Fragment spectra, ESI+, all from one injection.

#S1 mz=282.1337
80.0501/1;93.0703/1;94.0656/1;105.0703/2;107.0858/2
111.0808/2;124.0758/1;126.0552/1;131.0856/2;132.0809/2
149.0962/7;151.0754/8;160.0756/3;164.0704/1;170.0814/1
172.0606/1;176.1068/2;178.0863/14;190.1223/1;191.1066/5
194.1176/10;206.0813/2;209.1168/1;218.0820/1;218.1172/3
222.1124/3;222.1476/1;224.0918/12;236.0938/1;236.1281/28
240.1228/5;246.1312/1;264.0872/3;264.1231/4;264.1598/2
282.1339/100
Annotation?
Ion C14H20NO5+, likely [M+H]+ of C14H19NO5; structure open. Likely class: Carboxylic acids and derivatives. RT = 118 s.
Possible structures for C14H19NO5 [M+H]+ (probability): CC(=O)C=CC=C(C)C1CNC(C(=O)O)C1CC(=O)O (in silico): 0.22 | something else: 0.78
Annotated peaks: m/z 282.1339 C14H20NO5+ precursor | m/z 264.1231 C14H18NO4+ (loss of H2O) | m/z 240.1228 C12H18NO4+ (loss of C2H2O) | m/z 236.1281 C13H18NO3+ (loss of CH2O2) | m/z 224.0918 C11H14NO4+ (loss of C3H6O) | m/z 222.1124 C12H16NO3+ (loss of C2H4O2) | m/z 218.1172 C13H16NO2+ (loss of CH2O2 + H2O) | m/z 206.0813 C11H12NO3+ (loss of C3H8O2) | m/z 194.1176 C11H16NO2+ (loss of C3H4O3) | m/z 191.1066 C12H15O2+ (loss of C2H5NO3) | m/z 190.1223 C12H16NO+ (loss of C2H4O4) | m/z 178.0863 C10H12NO2+ (loss of C4H8O3) | m/z 176.1068 C11H14NO+ (loss of C3H6O4) | m/z 170.0814 C8H12NO3+ (loss of C6H8O2) | m/z 160.0756 C10H10NO+ (loss of C4H10O4) | m/z 151.0754 C9H11O2+ (loss of C5H9NO3) | m/z 149.0962 C10H13O+ (loss of C4H7NO4) | m/z 132.0809 C9H10N+ (loss of C5H10O5) | m/z 131.0856 C10H11+ (loss of C4H9NO5) | m/z 126.0552 C6H8NO2+ (loss of C8H12O3) | m/z 111.0808 C7H11O+ (loss of C7H9NO4) | m/z 107.0858 C8H11+ (loss of C6H9NO5) | m/z 105.0703 C8H9+ (loss of C6H11NO5) | m/z 94.0656 C6H8N+ (loss of C8H12O5) | m/z 93.0703 C7H9+ (loss of C7H11NO5) | m/z 80.0501 C5H6N+

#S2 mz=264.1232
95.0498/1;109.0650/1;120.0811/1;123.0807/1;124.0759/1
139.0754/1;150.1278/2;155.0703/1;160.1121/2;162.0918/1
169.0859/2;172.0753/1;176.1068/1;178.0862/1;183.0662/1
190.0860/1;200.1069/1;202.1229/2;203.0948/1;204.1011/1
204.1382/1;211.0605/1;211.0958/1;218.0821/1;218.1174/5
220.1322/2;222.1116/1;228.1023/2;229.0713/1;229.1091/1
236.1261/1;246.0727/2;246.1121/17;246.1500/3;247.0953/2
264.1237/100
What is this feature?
Ion formula C14H18NO4+; adduct and structure open. RT = 118 s.
Annotated peaks: m/z 264.1237 C14H18NO4+ precursor | m/z 246.1121 C14H16NO3+ (loss of H2O) | m/z 228.1023 C14H14NO2+ (loss of 2 H2O) | m/z 218.1174 C13H16NO2+ (loss of CH2O2) | m/z 218.0821 C12H12NO3+ (loss of C2H6O) | m/z 202.1229 C13H16NO+ (loss of CH2O3) | m/z 200.1069 C13H14NO+ (loss of CH2O2 + H2O) | m/z 190.0860 C11H12NO2+ (loss of C3H6O2) | m/z 183.0662 C9H11O4+ (loss of C5H7N) | m/z 178.0862 C10H12NO2+ (loss of C4H6O2) | m/z 176.1068 C11H14NO+ (loss of C3H4O3) | m/z 172.0753 C11H10NO+ (loss of C3H8O3) | m/z 169.0859 C9H13O3+ (loss of C5H5NO) | m/z 162.0918 C10H12NO+ (loss of C4H6O3) | m/z 160.1121 C11H14N+ (loss of C3H4O4) | m/z 155.0703 C8H11O3+ (loss of C6H7NO) | m/z 150.1278 C10H16N+ (loss of C4H2O4) | m/z 139.0754 C8H11O2+ (loss of C6H7NO2) | m/z 124.0759 C7H10NO+ (loss of C7H8O3) | m/z 120.0811 C8H10N+ (loss of C6H8O4) | m/z 109.0650 C7H9O+ (loss of C7H9NO3) | m/z 95.0498 C6H7O+ (loss of C8H11NO3)

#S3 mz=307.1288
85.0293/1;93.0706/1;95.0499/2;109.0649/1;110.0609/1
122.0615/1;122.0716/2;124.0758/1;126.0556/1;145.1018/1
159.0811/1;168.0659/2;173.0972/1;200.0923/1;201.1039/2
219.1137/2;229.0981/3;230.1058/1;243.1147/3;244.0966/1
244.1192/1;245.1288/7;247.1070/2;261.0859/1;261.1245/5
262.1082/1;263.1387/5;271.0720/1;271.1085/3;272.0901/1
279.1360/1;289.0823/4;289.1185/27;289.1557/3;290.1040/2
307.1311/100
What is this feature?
Ion formula C15H19N2O5+; adduct and structure open. RT = 120 s.
Annotated peaks: m/z 307.1311 C15H19N2O5+ precursor | m/z 289.1185 C15H17N2O4+ (loss of H2O) | m/z 271.1085 C15H15N2O3+ (loss of 2 H2O) | m/z 263.1387 C14H19N2O3+ (loss of CO2) | m/z 261.1245 C14H17N2O3+ (loss of CH2O2) | m/z 245.1288 C14H17N2O2+ (loss of CH2O3) | m/z 229.0981 C13H13N2O2+ (loss of C2H6O3) | m/z 219.1137 C12H15N2O2+ (loss of C3H4O3) | m/z 200.0923 C9H14NO4+ (loss of C6H5NO) | m/z 168.0659 C8H10NO3+ (loss of C7H9NO2) | m/z 126.0556 C6H8NO2+ (loss of C9H11NO3) | m/z 124.0758 C7H10NO+ (loss of C8H9NO4) | m/z 109.0649 C7H9O+ (loss of C8H10N2O4) | m/z 95.0499 C6H7O+ | m/z 93.0706 C7H9+

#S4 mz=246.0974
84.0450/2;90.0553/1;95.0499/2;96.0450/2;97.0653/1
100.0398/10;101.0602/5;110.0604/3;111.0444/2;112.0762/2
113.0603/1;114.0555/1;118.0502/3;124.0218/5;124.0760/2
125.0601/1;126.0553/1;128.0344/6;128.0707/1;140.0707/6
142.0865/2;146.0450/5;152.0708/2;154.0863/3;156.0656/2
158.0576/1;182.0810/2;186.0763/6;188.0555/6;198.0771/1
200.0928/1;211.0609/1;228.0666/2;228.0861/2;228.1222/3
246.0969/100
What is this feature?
Ion C10H16NO6+, likely [M+H]+ of C10H15NO6; structure open. Likely class: Carboxylic acids and derivatives. RT = 121 s.
Annotated peaks: m/z 246.0969 C10H16NO6+ precursor | m/z 228.0861 C10H14NO5+ (loss of H2O) | m/z 211.0609 C10H11O5+ (loss of H2O + NH3) | m/z 200.0928 C9H14NO4+ (loss of CH2O2) | m/z 198.0771 C9H12NO4+ (loss of CH4O2) | m/z 188.0555 C7H10NO5+ (loss of C3H6O) | m/z 186.0763 C8H12NO4+ (loss of C2H4O2) | m/z 182.0810 C9H12NO3+ (loss of CH2O2 + H2O) | m/z 156.0656 C7H10NO3+ (loss of C3H6O3) | m/z 154.0863 C8H12NO2+ (loss of C2H4O4) | m/z 152.0708 C8H10NO2+ (loss of C2H6O4) | m/z 146.0450 C5H8NO4+ (loss of C5H8O2) | m/z 142.0865 C7H12NO2+ (loss of C3H4O4) | m/z 140.0707 C7H10NO2+ (loss of C3H6O4) | m/z 128.0707 C6H10NO2+ (loss of C4H6O4) | m/z 128.0344 C5H6NO3+ (loss of C5H10O3) | m/z 126.0553 C6H8NO2+ (loss of C4H8O4) | m/z 125.0601 C7H9O2+ (loss of C3H7NO4) | m/z 124.0760 C7H10NO+ (loss of C3H6O5) | m/z 118.0502 C4H8NO3+ (loss of C6H8O3) | m/z 114.0555 C5H8NO2+ (loss of C5H8O4) | m/z 113.0603 C6H9O2+ (loss of C4H7NO4) | m/z 112.0762 C6H10NO+ (loss of C4H6O5) | m/z 111.0444 C6H7O2+ (loss of C4H9NO4) | m/z 110.0604 C6H8NO+ (loss of C4H8O5) | m/z 101.0602 C5H9O2+ (loss of C5H7NO4) | m/z 100.0398 C4H6NO2+ (loss of C6H10O4) | m/z 97.0653 C6H9O+ (loss of C4H7NO5) | m/z 96.0450 C5H6NO+ (loss of C5H10O5) | m/z 95.0499 C6H7O+ (loss of C4H9NO5) | m/z 90.0553 C3H8NO2+ (loss of C7H8O4) | m/z 84.0450 C4H6NO+ (loss of C6H10O5)

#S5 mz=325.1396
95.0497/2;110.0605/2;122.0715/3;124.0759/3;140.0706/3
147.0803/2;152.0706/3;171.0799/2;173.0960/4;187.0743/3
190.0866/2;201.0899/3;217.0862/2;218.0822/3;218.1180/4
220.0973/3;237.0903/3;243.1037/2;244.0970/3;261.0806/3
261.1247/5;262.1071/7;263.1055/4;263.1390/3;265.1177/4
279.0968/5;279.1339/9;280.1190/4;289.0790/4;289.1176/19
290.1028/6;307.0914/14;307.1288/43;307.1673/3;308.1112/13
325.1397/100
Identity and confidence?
Ion formula C15H21N2O6+; adduct and structure open. RT = 122 s.
Annotated peaks: m/z 325.1397 C15H21N2O6+ precursor | m/z 307.1288 C15H19N2O5+ (loss of H2O) | m/z 290.1028 C15H16NO5+ (loss of H2O + NH3) | m/z 280.1190 C14H18NO5+ (loss of CH3NO) | m/z 279.1339 C14H19N2O4+ (loss of CH2O2) | m/z 263.1390 C14H19N2O3+ (loss of CH2O3) | m/z 262.1071 C14H16NO4+ (loss of CH5NO2) | m/z 261.1247 C14H17N2O3+ (loss of CH2O2 + H2O) | m/z 244.0970 C14H14NO3+ (loss of CH7NO3) | m/z 220.0973 C12H14NO3+ (loss of C3H7NO3) | m/z 218.1180 C13H16NO2+ (loss of C2H5NO4) | m/z 218.0822 C12H12NO3+ (loss of C3H9NO3) | m/z 217.0862 C13H13O3+ (loss of C2H8N2O3) | m/z 190.0866 C11H12NO2+ (loss of C4H9NO4) | m/z 173.0960 C12H13O+ (loss of C3H8N2O5) | m/z 171.0799 C12H11O+ (loss of C3H10N2O5) | m/z 152.0706 C8H10NO2+ (loss of C7H11NO4) | m/z 147.0803 C10H11O+ (loss of C5H10N2O5) | m/z 140.0706 C7H10NO2+ (loss of C8H11NO4) | m/z 124.0759 C7H10NO+ | m/z 110.0605 C6H8NO+ | m/z 95.0497 C6H7O+

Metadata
Source given for the study: Bacillariophyta
Instrument: Q Exactive
Preparation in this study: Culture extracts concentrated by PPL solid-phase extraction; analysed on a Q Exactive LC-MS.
Extract: PPL solid-phase extraction
Dataset: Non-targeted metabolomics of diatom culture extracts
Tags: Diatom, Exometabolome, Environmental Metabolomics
